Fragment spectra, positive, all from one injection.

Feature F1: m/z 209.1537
81.0701 (23) "C6H9+"
85.0285 (16) "C4H5O2+"
85.0649 (16) "C5H9O+"
93.0699 (45) "C7H9+"
95.0855 (42) "C7H11+"
99.0441 (13) "C5H7O2+"
105.0699 (23) "C8H9+"
107.0855 (56) "C8H11+"
109.0648 (30) "C7H9O+"
111.0805 (20) "C7H11O+ (C6H10O lost)"
119.0856 (15) "C9H11+ (C4H10O2 lost)"
121.1012 (39)
123.0804 (72)
131.0856 (22) "C10H11+ (C3H10O2 lost)"
133.1012 (28)
135.0805 (14)
135.1168 (57) "C10H15+ (C3H6O2 lost)"
145.1012 (19)
147.1169 (15) "C11H15+ (C2H6O2 lost)"
149.0962 (31)
149.1326 (27) "C11H17+ (C2H4O2 lost)"
151.0755 (18) "C9H11O2+ (C4H10 lost)"
163.1119 (18) "C11H15O+ (C2H6O lost)"
163.1482 (33) "C12H19+ (CH2O2 lost)"
173.1326 (43) "C13H17+ (2 H2O lost)"
191.1069 (27)
191.1431 (100) "C13H19O+ (H2O lost)"
209.1534 (51) "C13H21O2+ (precursor)"
Result: Ion formula C13H21O2+; adduct and structure open. (p = 1.00). Retention time: 455 s.

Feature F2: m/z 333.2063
85.0649 (100) "C5H9O+"
93.0699 (51) "C7H9+"
95.0492 (35) "C6H7O+"
95.0856 (47) "C7H11+"
99.0441 (97) "C5H7O2+"
105.0700 (39) "C8H9+"
107.0856 (52) "C8H11+"
109.0649 (77) "C7H9O+"
111.0805 (34) "C7H11O+"
119.0856 (43) "C9H11+"
121.0648 (36)
121.1012 (37)
123.0805 (62)
125.0962 (44)
133.1012 (44)
135.0805 (50)
145.1012 (50)
147.0805 (34) "C10H11O+"
149.0963 (61)
151.1118 (37)
159.1170 (48) "C12H15+"
165.0911 (45)
175.1119 (41) "C12H15O+"
187.1119 (42) "C13H15O+"
205.1224 (56) "C13H17O2+"
297.1862 (47)
315.1970 (78)
333.2074 (87) "C20H29O4+ (precursor)"
Result: Ion formula C20H29O4+; adduct and structure open. (p = 1.00). Retention time: 456 s.

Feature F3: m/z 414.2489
85.0649 (37) "C5H9O+"
93.0699 (38) "C7H9+"
95.0492 (54) "C6H7O+"
95.0856 (44) "C7H11+"
99.0441 (98) "C5H7O2+"
107.0856 (39) "C8H11+"
109.0649 (61) "C7H9O+"
111.0805 (37) "C7H11O+"
119.0856 (35) "C9H11+"
123.0805 (45)
125.0598 (66)
127.0754 (37)
133.1012 (38)
139.0754 (41)
149.0963 (41)
151.0755 (48) "C9H11O2+"
153.0911 (66)
165.0911 (77)
167.0705 (40) "C9H11O3+"
167.1068 (64)
169.0862 (40) "C9H13O3+"
183.1017 (100) "C10H15O3+"
195.1016 (37) "C11H15O3+"
197.1172 (38) "C11H17O3+"
211.1326 (36) "C12H19O3+"
347.1855 (42) "C20H27O5+ (CH9NO2 lost)"
361.2003 (39) "C21H29O5+ (2 H2O + NH3 lost)"
379.2115 (53) "C21H31O6+ (H2O + NH3 lost)"
Result: Likely formula C21H32O7 ([M+NH4]+, ion C21H36NO7+). (p = 0.97). Retention time: 456 s.

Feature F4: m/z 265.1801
81.0700 (17) "C6H9+"
85.0649 (18) "C5H9O+"
93.0699 (36) "C7H9+"
95.0492 (19) "C6H7O+"
95.0855 (23) "C7H11+"
99.0441 (52) "C5H7O2+"
105.0699 (19) "C8H9+"
107.0855 (33) "C8H11+"
109.0648 (31) "C7H9O+"
119.0856 (24) "C9H11+"
121.1012 (100)
123.0804 (28)
133.1012 (18)
135.0804 (22)
137.0961 (24)
145.1012 (21)
149.0962 (31)
159.1169 (22) "C12H15+"
163.0576 (18)
187.1118 (27) "C13H15O+ (C3H10O2 lost)"
189.1274 (20) "C13H17O+ (C3H8O2 lost)"
191.0887 (26)
205.1223 (53) "C13H17O2+ (C3H8O lost)"
229.1223 (23)
229.1588 (22) "C16H21O+ (2 H2O lost)"
247.1329 (48)
247.1692 (32) "C16H23O2+ (H2O lost)"
265.1796 (20) "C16H25O3+ (precursor)"
Result: Ion formula C16H25O3+; adduct and structure open. (p = 1.00). Retention time: 458 s.

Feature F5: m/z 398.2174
93.0699 (18) "C7H9+"
95.0491 (22) "C6H7O+"
95.0855 (20) "C7H11+"
99.0441 (95) "C5H7O2+"
107.0855 (18) "C8H11+"
109.0648 (32) "C7H9O+"
123.0804 (23)
125.0597 (20)
135.0804 (30)
139.0753 (25)
149.0962 (22)
151.0754 (19) "C9H11O2+"
153.0910 (21)
165.0911 (36)
167.1068 (35)
179.1067 (18) "C11H15O2+"
181.0860 (24) "C10H13O3+"
183.1017 (53) "C10H15O3+"
195.1016 (19) "C11H15O3+"
209.1169 (17) "C12H17O3+"
219.1019 (18) "C13H15O3+"
265.1435 (37) "C15H21O4+"
327.1589 (25) "C20H23O4+ (H9NO3 lost)"
345.1694 (52) "C20H25O5+ (2 H2O + NH3 lost)"
345.2069 (25)
363.1800 (100) "C20H27O6+ (H2O + NH3 lost)"
363.2181 (29)
381.1893 (21)
Result: Likely formula C20H28O7 ([M+NH4]+, ion C20H32NO7+). (p = 0.99). Retention time: 459 s.

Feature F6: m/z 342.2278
93.0699 (19) "C7H9+"
95.0492 (18) "C6H7O+"
95.0855 (19) "C7H11+"
99.0441 (38) "C5H7O2+"
101.0597 (20) "C5H9O2+"
107.0855 (22) "C8H11+"
109.0648 (25) "C7H9O+"
111.0804 (16) "C7H11O+"
121.1012 (17)
123.0805 (22)
127.0754 (17)
133.1012 (18)
141.0910 (17) "C8H13O2+"
149.0962 (17)
151.1118 (24)
163.1118 (83) "C11H15O+"
167.1068 (25)
181.1223 (16) "C11H17O2+"
183.1017 (31) "C10H15O3+"
207.1380 (20) "C13H19O2+"
225.1475 (23)
271.1693 (28) "C18H23O2+ (H9NO3 lost)"
285.0098 (16)
289.1797 (74) "C18H25O3+ (2 H2O + NH3 lost)"
307.1541 (18)
307.1898 (100) "C18H27O4+ (H2O + NH3 lost)"
324.0934 (57)
325.2004 (33) "C18H29O5+ (NH3 lost)"
Result: Ion formula C18H32NO5+; adduct and structure open. (p = 0.99). Retention time: 461 s.

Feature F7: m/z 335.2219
81.0701 (39) "C6H9+"
85.0649 (77) "C5H9O+"
93.0700 (62) "C7H9+"
95.0492 (38) "C6H7O+"
95.0856 (57) "C7H11+"
99.0441 (100) "C5H7O2+"
105.0699 (42) "C8H9+"
107.0856 (65) "C8H11+"
109.0649 (75) "C7H9O+"
111.0805 (44) "C7H11O+"
119.0856 (47) "C9H11+"
121.1012 (45)
123.0805 (70)
125.0961 (51)
133.1012 (59)
135.0805 (50)
145.1012 (49)
147.1169 (38) "C11H15+"
149.0962 (53)
151.1118 (43)
159.1170 (54) "C12H15+"
165.0911 (40)
167.1068 (45)
171.1169 (37) "C13H15+"
189.1275 (51) "C13H17O+"
299.2013 (51) "C20H27O2+ (2 H2O lost)"
317.1752 (48)
317.2120 (60) "C20H29O3+ (H2O lost)"
Result: Ion formula C20H31O4+; adduct and structure open. (p = 1.00). Retention time: 462 s.

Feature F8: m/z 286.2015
101.0597 (3)
107.0855 (3)
109.1012 (2)
111.0804 (3)
113.0960 (5) "C7H13O+"
125.0961 (100)
139.0752 (4)
167.1066 (2)
215.1430 (2)
233.1535 (5) "C15H21O2+ (2 H2O + NH3 lost)"
251.1642 (11) "C15H23O3+ (H2O + NH3 lost)"
269.1747 (43) "C15H25O4+ (NH3 lost)"
Result: Ion formula C15H28NO4+; adduct and structure open. (p = 1.00). Retention time: 462 s.

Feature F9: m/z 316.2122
85.0649 (18) "C5H9O+"
93.0699 (5) "C7H9+"
99.0440 (52) "C5H7O2+"
107.0855 (8) "C8H11+"
109.0648 (13) "C7H9O+"
113.0597 (8) "C6H9O2+"
121.0648 (5)
121.1011 (6)
123.0804 (8)
125.0597 (7)
135.0804 (14)
137.0961 (7)
145.1012 (7)
149.0961 (6)
151.1117 (5)
163.1117 (11) "C11H15O+"
167.1066 (7)
171.1166 (6) "C13H15+"
173.0961 (10) "C12H13O+"
187.1117 (6) "C13H15O+"
189.1274 (14) "C13H17O+"
191.1066 (29)
205.1223 (52) "C13H17O2+"
213.1274 (11) "C15H17O+"
223.1329 (100) "C13H19O3+ (C3H11NO2 lost)"
231.1380 (76) "C15H19O2+ (CH11NO3 lost)"
249.1485 (75) "C15H21O3+ (CH9NO2 lost)"
267.1591 (60) "C15H23O4+ (CH7NO lost)"
Result: Likely formula C16H26O5 ([M+NH4]+, ion C16H30NO5+). (p = 0.98). Retention time: 467 s.

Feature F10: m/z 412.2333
85.0650 (68) "C5H9O+"
93.0700 (10) "C7H9+"
95.0492 (10) "C6H7O+"
95.0856 (12) "C7H11+"
99.0441 (20) "C5H7O2+"
107.0856 (23) "C8H11+"
109.0649 (25) "C7H9O+"
111.0805 (8) "C7H11O+"
119.0857 (8) "C9H11+"
121.1013 (17)
123.0805 (15)
125.0598 (9)
125.0962 (13)
127.0755 (10)
131.0856 (9) "C10H11+"
133.1013 (8)
135.0805 (10)
149.0600 (20) "C9H9O2+"
149.0963 (26)
151.0756 (11) "C9H11O2+"
153.0911 (11)
165.0912 (14)
167.1068 (100)
183.1019 (20) "C10H15O3+"
185.1175 (19) "C10H17O3+"
359.2228 (11)
377.1954 (11) "C21H29O6+ (H2O + NH3 lost)"
377.2343 (11)
Result: Likely formula C21H30O7 ([M+NH4]+, ion C21H34NO7+). (p = 0.83). Retention time: 472 s.

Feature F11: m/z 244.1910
81.0700 (3)
93.0699 (5) "C7H9+"
95.0855 (7) "C7H11+"
99.0441 (14) "C5H7O2+"
105.0698 (2)
107.0855 (10) "C8H11+"
109.1012 (19) "C8H13+"
111.0804 (7) "C7H11O+"
117.0546 (3)
121.1012 (4)
123.0804 (9)
133.1012 (7)
135.1168 (18) "C10H15+"
147.1168 (2)
149.0962 (2)
149.1325 (8) "C11H17+ (C2H9NO3 lost)"
153.0913 (2)
153.1274 (10) "C10H17O+ (C3H9NO2 lost)"
163.1481 (13) "C12H19+ (CH7NO3 lost)"
173.1325 (13) "C13H17+ (H9NO3 lost)"
181.1587 (3)
191.1430 (46) "C13H19O+ (2 H2O + NH3 lost)"
209.1536 (100) "C13H21O2+ (H2O + NH3 lost)"
227.1642 (29) "C13H23O3+ (NH3 lost)"
Result: Likely formula C13H22O3 ([M+NH4]+, ion C13H26NO3+). (p = 0.97). Retention time: 475 s.

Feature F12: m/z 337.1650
81.0701 (20) "C6H9+"
85.0649 (30) "C5H9O+"
93.0700 (29) "C7H9+"
95.0492 (24) "C6H7O+"
95.0856 (28) "C7H11+"
99.0441 (43) "C5H7O2+"
105.0700 (20) "C8H9+"
107.0856 (36) "C8H11+"
109.0649 (36) "C7H9O+"
111.0805 (36) "C7H11O+"
119.0856 (22) "C9H11+"
121.1012 (27)
123.0805 (29)
125.0962 (33)
133.1012 (26)
135.0805 (21)
145.1012 (23)
149.0962 (22)
151.1118 (21)
153.0911 (19)
165.0912 (21)
167.1068 (24)
173.1327 (20) "C13H17+"
283.1336 (19) "C18H19O3+ (3 H2O lost)"
301.1443 (100) "C18H21O4+ (2 H2O lost)"
301.1797 (23)
319.1544 (21) "C18H23O5+ (H2O lost)"
319.1911 (23)
Result: Likely formula C18H24O6 ([M+H]+, ion C18H25O6+). (p = 0.87). Retention time: 475 s.

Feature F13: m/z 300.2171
85.0649 (23) "C5H9O+"
93.0699 (12) "C7H9+"
95.0855 (8) "C7H11+"
101.0597 (11) "C5H9O2+"
105.0699 (14) "C8H9+"
107.0855 (10) "C8H11+"
113.0597 (10) "C6H9O2+"
119.0856 (12) "C9H11+"
121.1012 (100)
131.0855 (9) "C10H11+"
145.1012 (10)
147.1169 (12) "C11H15+"
149.0962 (15)
157.1011 (13) "C12H13+"
167.1067 (45)
173.1326 (8) "C13H17+"
175.1118 (36)
189.1274 (14) "C13H17O+"
197.1325 (10) "C15H17+"
207.1380 (22) "C13H19O2+ (C3H11NO2 lost)"
215.1432 (21) "C15H19O+ (CH11NO3 lost)"
229.1588 (10) "C16H21O+ (H9NO3 lost)"
233.1537 (24) "C15H21O2+ (CH9NO2 lost)"
247.1694 (47) "C16H23O2+ (2 H2O + NH3 lost)"
251.1643 (29) "C15H23O3+ (CH7NO lost)"
265.1438 (9)
265.1798 (20) "C16H25O3+ (H2O + NH3 lost)"
283.1903 (12) "C16H27O4+ (NH3 lost)"
Result: Ion formula C16H30NO4+; adduct and structure open. (p = 0.99). Retention time: 476 s.

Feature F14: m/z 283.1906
81.0701 (6) "C6H9+"
85.0649 (4) "C5H9O+"
93.0700 (14) "C7H9+"
95.0856 (6) "C7H11+"
99.0441 (9) "C5H7O2+"
101.0598 (13) "C5H9O2+"
105.0700 (5) "C8H9+"
107.0856 (7) "C8H11+"
109.0649 (4)
109.1013 (6) "C8H13+"
111.0805 (6) "C7H11O+"
119.0856 (6) "C9H11+"
121.1012 (100)
125.0962 (5)
133.1012 (4)
137.0962 (4)
139.0754 (7)
145.1012 (4)
147.1169 (5) "C11H15+"
149.0963 (5)
159.1169 (4)
167.1068 (7)
207.1017 (5)
211.1482 (5) "C16H19+ (H8O4 lost)"
229.1589 (9) "C16H21O+ (3 H2O lost)"
247.1695 (26) "C16H23O2+ (2 H2O lost)"
265.1441 (4)
265.1801 (8) "C16H25O3+ (H2O lost)"
Result: Likely formula C16H26O4 ([M+H]+, ion C16H27O4+). (p = 0.87). Retention time: 482 s.

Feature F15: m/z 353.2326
81.0701 (32) "C6H9+"
85.0649 (62) "C5H9O+"
93.0700 (46) "C7H9+"
95.0492 (33) "C6H7O+"
95.0856 (41) "C7H11+"
99.0441 (100) "C5H7O2+"
105.0700 (31) "C8H9+"
107.0856 (50) "C8H11+"
109.0649 (64) "C7H9O+"
111.0805 (35) "C7H11O+"
119.0856 (34) "C9H11+"
121.1012 (40)
123.0805 (48)
125.0598 (34)
125.0962 (45)
133.1013 (43)
135.0805 (33)
145.1013 (32)
149.0963 (38)
151.1118 (45)
153.0911 (34)
159.1170 (37) "C12H15+"
167.1068 (39)
179.1068 (33) "C11H15O2+"
189.1275 (29) "C13H17O+"
205.1225 (41) "C13H17O2+"
223.1331 (29) "C13H19O3+"
317.2118 (43) "C20H29O3+ (2 H2O lost)"
Result: Likely formula C20H32O5 ([M+H]+, ion C20H33O5+). (p = 0.81). Retention time: 482 s.

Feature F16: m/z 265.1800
81.0701 (10) "C6H9+"
85.0649 (9) "C5H9O+"
93.0699 (22) "C7H9+"
95.0492 (10) "C6H7O+"
95.0856 (10) "C7H11+"
99.0441 (27) "C5H7O2+"
105.0699 (11) "C8H9+"
107.0855 (13) "C8H11+"
109.0649 (12) "C7H9O+"
119.0856 (13) "C9H11+"
121.1012 (100)
123.0804 (11)
125.0598 (9)
137.0961 (9)
145.1012 (10)
147.0805 (9) "C10H11O+"
149.0962 (10)
159.1170 (9) "C12H15+"
161.0962 (13) "C11H13O+"
187.1118 (11) "C13H15O+ (C3H10O2 lost)"
189.0910 (11)
205.1224 (14) "C13H17O2+ (C3H8O lost)"
207.1017 (39) "C12H15O3+ (C4H10 lost)"
229.1232 (9)
229.1586 (13) "C16H21O+ (2 H2O lost)"
247.1332 (18)
247.1696 (26) "C16H23O2+ (H2O lost)"
265.1801 (16) "C16H25O3+ (precursor)"
Result: Ion formula C16H25O3+; adduct and structure open. (p = 1.00). Retention time: 482 s.

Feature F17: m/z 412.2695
81.0701 (12) "C6H9+"
85.0649 (25) "C5H9O+"
93.0699 (14) "C7H9+"
95.0492 (16) "C6H7O+"
95.0855 (16) "C7H11+"
99.0441 (28) "C5H7O2+"
107.0855 (18) "C8H11+"
109.0648 (100) "C7H9O+"
119.0855 (13) "C9H11+"
121.1012 (16)
123.0804 (15)
127.0754 (16)
133.1012 (14)
135.0805 (13)
139.0753 (15)
141.0910 (14) "C8H13O2+"
149.0962 (18)
151.0754 (13) "C9H11O2+"
153.0911 (17)
165.0911 (22)
167.1068 (44)
183.1019 (24) "C10H15O3+"
195.1379 (13) "C12H19O2+"
219.1380 (13) "C14H19O2+"
237.1485 (36) "C14H21O3+"
359.2218 (16) "C22H31O4+ (2 H2O + NH3 lost)"
377.1943 (13)
377.2329 (18) "C22H33O5+ (H2O + NH3 lost)"
Result: Ion formula C22H38NO6+; adduct and structure open. (p = 0.99). Retention time: 484 s.

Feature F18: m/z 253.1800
81.0700 (26) "C6H9+"
85.0649 (100) "C5H9O+"
93.0699 (21) "C7H9+"
95.0492 (19) "C6H7O+"
95.0855 (40) "C7H11+"
99.0441 (36) "C5H7O2+"
105.0699 (34) "C8H9+"
107.0855 (79) "C8H11+"
109.0648 (14) "C7H9O+"
113.0597 (33) "C6H9O2+"
119.0856 (32) "C9H11+"
121.1012 (24)
131.0855 (14) "C10H11+"
133.1012 (27)
143.0856 (22)
147.1169 (15) "C11H15+"
157.1013 (29) "C12H13+ (C3H12O3 lost)"
159.1169 (57) "C12H15+ (C3H10O3 lost)"
161.1325 (16) "C12H17+ (C3H8O3 lost)"
173.1326 (27) "C13H17+ (C2H8O3 lost)"
177.1274 (15) "C12H17O+ (C3H8O2 lost)"
191.1431 (23) "C13H19O+ (C2H6O2 lost)"
199.1481 (45) "C15H19+ (3 H2O lost)"
209.1537 (35) "C13H21O2+ (C2H4O lost)"
217.1239 (13)
217.1587 (41) "C15H21O+ (2 H2O lost)"
235.1330 (21)
235.1694 (32) "C15H23O2+ (H2O lost)"
Result: Ion formula C15H25O3+; adduct and structure open. (p = 1.00). Retention time: 486 s.

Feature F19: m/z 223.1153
95.0492 (3)
99.0441 (2)
105.0699 (2)
107.0856 (3)
119.0856 (2)
145.1013 (2)
148.0341 (4)
151.0577 (17) "C9H11S+ (C4H8O lost)"
157.1013 (9) "C12H13+ (CH6OS lost)"
159.1171 (2)
162.0499 (7)
163.0577 (100) "C10H11S+ (C3H8O lost)"
163.1112 (2)
171.1170 (3)
172.1247 (46) "C13H16+•"
176.0655 (13) "C11H12S+•"
177.0733 (65) "C11H13S+ (C2H6O lost)"
190.0813 (2)
205.1049 (21) "C13H17S+ (H2O lost)"
205.1225 (3)
223.1152 (65) "C13H19OS+ (precursor)"
Result: Ion formula C13H19OS+; adduct and structure open. (p = 1.00). Retention time: 486 s.

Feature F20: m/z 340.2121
93.0699 (5) "C7H9+"
95.0855 (4)
99.0441 (6) "C5H7O2+"
101.0597 (5) "C5H9O2+"
107.0855 (4)
111.0805 (5) "C7H11O+"
119.0855 (5) "C9H11+"
121.1012 (5)
123.0804 (4)
133.1012 (7)
139.0754 (8)
145.1012 (6)
149.0962 (8)
159.1169 (5) "C12H15+"
161.0961 (10) "C11H13O+"
165.0910 (9)
167.1067 (8)
179.1066 (8) "C11H15O2+"
183.1016 (20) "C10H15O3+"
227.1431 (11) "C16H19O+"
241.1590 (6) "C17H21O+ (CH9NO4 lost)"
245.1536 (12) "C16H21O2+ (C2H9NO3 lost)"
259.1694 (9) "C17H23O2+ (CH7NO3 lost)"
263.1642 (9) "C16H23O3+ (C2H7NO2 lost)"
269.1537 (11) "C18H21O2+ (H9NO3 lost)"
287.1643 (36) "C18H23O3+ (2 H2O + NH3 lost)"
305.1748 (100) "C18H25O4+ (H2O + NH3 lost)"
323.1854 (50) "C18H27O5+ (NH3 lost)"
Result: Likely formula C18H26O5 ([M+NH4]+, ion C18H30NO5+). (p = 0.96). Retention time: 487 s.

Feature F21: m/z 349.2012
81.0701 (38) "C6H9+"
85.0649 (69) "C5H9O+"
93.0699 (53) "C7H9+"
95.0492 (55) "C6H7O+"
95.0855 (51) "C7H11+"
99.0441 (100) "C5H7O2+"
105.0699 (40) "C8H9+"
107.0856 (61) "C8H11+"
109.0649 (78) "C7H9O+"
119.0855 (47) "C9H11+"
121.0648 (37)
121.1012 (44)
123.0805 (70)
133.1012 (48)
135.0805 (56)
139.0754 (48)
145.1012 (49)
149.0962 (65)
151.0755 (38) "C9H11O2+"
161.0962 (41) "C11H13O+"
165.0911 (67)
167.1068 (37)
175.1119 (44) "C12H15O+"
183.1019 (62) "C10H15O3+"
205.1224 (56) "C13H17O2+"
313.1813 (54)
331.1907 (95) "C20H27O4+ (H2O lost)"
349.2022 (70) "C20H29O5+ (precursor)"
Result: Ion formula C20H29O5+; adduct and structure open. (p = 0.99). Retention time: 487 s.

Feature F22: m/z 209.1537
81.0700 (30) "C6H9+"
85.0649 (21) "C5H9O+"
93.0699 (34) "C7H9+"
95.0856 (44) "C7H11+"
97.0649 (19) "C6H9O+"
99.0441 (100) "C5H7O2+"
105.0699 (29) "C8H9+"
107.0856 (71) "C8H11+"
109.0649 (47) "C7H9O+"
111.0805 (16) "C7H11O+ (C6H10O lost)"
121.1012 (34)
123.0804 (33)
131.0856 (32) "C10H11+ (C3H10O2 lost)"
133.1012 (48)
135.0805 (22)
135.1168 (23) "C10H15+ (C3H6O2 lost)"
145.1012 (28)
149.0962 (62)
149.1326 (25) "C11H17+ (C2H4O2 lost)"
151.0754 (45) "C9H11O2+ (C4H10 lost)"
151.1118 (30)
163.1120 (27) "C11H15O+ (C2H6O lost)"
163.1482 (16) "C12H19+ (CH2O2 lost)"
167.1067 (16)
173.1326 (35) "C13H17+ (2 H2O lost)"
191.1067 (38)
191.1433 (43) "C13H19O+ (H2O lost)"
209.1535 (46) "C13H21O2+ (precursor)"
Result: Ion formula C13H21O2+; adduct and structure open. (p = 1.00). Retention time: 488 s.

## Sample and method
Source given for the study: environmental samples
Instrument: Q Exactive
Study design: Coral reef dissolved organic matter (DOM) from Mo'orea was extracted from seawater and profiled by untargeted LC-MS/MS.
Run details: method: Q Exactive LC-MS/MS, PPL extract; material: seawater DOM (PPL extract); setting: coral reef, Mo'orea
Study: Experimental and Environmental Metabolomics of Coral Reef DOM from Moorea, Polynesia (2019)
